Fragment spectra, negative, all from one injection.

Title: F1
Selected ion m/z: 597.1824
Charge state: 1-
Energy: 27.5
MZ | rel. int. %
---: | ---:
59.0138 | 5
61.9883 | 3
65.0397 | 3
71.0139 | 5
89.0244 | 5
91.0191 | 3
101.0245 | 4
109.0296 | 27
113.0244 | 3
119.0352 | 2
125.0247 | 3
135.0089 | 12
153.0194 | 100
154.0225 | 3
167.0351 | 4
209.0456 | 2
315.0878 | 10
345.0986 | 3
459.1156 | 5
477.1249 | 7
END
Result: Fragment formulas: 315.0878 C17H15O6-, 153.0194 C7H5O4-, 109.0296 C6H5O2-. Likely formula C27H34O15 ([M-H]-, ion C27H33O15-). Estimated probability 0.98.

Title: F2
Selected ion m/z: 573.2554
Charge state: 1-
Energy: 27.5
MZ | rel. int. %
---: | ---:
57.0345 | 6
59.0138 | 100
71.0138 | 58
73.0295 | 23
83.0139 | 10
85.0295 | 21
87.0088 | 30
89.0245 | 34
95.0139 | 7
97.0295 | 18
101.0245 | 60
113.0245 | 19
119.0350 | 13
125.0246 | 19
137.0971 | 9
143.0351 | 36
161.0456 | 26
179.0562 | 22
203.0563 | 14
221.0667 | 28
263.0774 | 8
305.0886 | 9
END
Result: Fragments: 143.0351 C6H7O4-, 101.0245 C4H5O3-, 89.0245 C3H5O3-, 87.0088 C3H3O3-, 71.0138 C3H3O2-, 59.0138 C2H3O2-. Composition C27H41O13-; not identified further. Estimated probability 1.00.

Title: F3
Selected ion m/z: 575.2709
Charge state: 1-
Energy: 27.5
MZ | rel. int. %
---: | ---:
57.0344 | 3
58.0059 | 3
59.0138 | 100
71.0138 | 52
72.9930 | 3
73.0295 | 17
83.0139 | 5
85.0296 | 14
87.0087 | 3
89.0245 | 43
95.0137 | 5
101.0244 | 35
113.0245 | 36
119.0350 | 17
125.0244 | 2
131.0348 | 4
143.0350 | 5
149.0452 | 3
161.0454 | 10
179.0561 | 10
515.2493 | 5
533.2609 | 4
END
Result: Fragments: 113.0245 C5H5O3-, 89.0245 C3H5O3-, 71.0138 C3H3O2-, 59.0138 C2H3O2-. Composition C27H43O13-; not identified further. Estimated probability 1.00.

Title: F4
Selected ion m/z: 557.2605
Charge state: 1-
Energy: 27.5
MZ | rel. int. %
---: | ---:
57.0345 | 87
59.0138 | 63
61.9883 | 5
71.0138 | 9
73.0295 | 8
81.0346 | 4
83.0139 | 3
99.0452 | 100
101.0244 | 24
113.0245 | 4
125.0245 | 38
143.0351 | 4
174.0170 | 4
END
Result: Fragments: 125.0245 C6H5O3-, 101.0244 C4H5O3-, 99.0452 C5H7O2-, 71.0138 C3H3O2-, 59.0138 C2H3O2-, 57.0345 C3H5O-. Composition C27H41O12-; not identified further. Estimated probability 1.00.

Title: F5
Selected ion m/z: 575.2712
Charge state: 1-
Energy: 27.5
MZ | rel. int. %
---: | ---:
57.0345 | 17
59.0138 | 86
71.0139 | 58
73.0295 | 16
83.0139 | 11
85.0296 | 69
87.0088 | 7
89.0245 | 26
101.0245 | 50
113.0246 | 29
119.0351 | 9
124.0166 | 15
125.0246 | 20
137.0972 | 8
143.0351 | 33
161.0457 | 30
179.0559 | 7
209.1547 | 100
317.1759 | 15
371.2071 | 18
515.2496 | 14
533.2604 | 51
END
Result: Peaks explained: 533.2604 C25H41O12-, 209.1547 C13H21O2-, 101.0245 C4H5O3-, 85.0296 C4H5O2-, 71.0139 C3H3O2-, 59.0138 C2H3O2-. Composition C27H43O13-; not identified further. Estimated probability 1.00.

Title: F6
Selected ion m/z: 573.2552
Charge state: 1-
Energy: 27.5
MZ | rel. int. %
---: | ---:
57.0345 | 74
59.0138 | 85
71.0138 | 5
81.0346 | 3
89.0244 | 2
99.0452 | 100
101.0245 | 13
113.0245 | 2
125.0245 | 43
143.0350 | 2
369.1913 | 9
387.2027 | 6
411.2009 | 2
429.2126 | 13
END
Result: Fragment formulas: 125.0245 C6H5O3-, 99.0452 C5H7O2-, 59.0138 C2H3O2-, 57.0345 C3H5O-. Composition C27H41O13-; not identified further. Likely class: Saccharolipids. Estimated probability 1.00.

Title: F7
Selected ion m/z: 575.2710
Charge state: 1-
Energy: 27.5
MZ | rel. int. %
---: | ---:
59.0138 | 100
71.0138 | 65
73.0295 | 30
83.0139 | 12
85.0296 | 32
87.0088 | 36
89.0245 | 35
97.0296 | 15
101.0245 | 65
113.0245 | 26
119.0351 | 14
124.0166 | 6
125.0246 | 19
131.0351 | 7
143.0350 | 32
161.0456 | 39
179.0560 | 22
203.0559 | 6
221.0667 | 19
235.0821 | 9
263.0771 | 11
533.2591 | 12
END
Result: Main product ions: 101.0245 C4H5O3-, 71.0138 C3H3O2-, 59.0138 C2H3O2-. Composition C27H43O13-; not identified further. Estimated probability 1.00.

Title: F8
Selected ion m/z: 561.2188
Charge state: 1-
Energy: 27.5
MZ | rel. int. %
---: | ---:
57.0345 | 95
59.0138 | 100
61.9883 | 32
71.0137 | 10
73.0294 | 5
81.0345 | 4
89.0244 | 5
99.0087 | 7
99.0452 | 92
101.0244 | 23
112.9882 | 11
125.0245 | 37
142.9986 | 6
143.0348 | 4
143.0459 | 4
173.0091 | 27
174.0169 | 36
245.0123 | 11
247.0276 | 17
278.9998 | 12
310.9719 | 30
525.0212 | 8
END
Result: Main product ions: 59.0138 C2H3O2-, 57.0345 C3H5O-. Composition C25H37O14-; not identified further. Estimated probability 1.00.

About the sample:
Source given for the study: Allium macrostemon
MS platform: Q Exactive
Project: Reference metabolome of Allium macrostemon, several tissues, redundant spectra removed
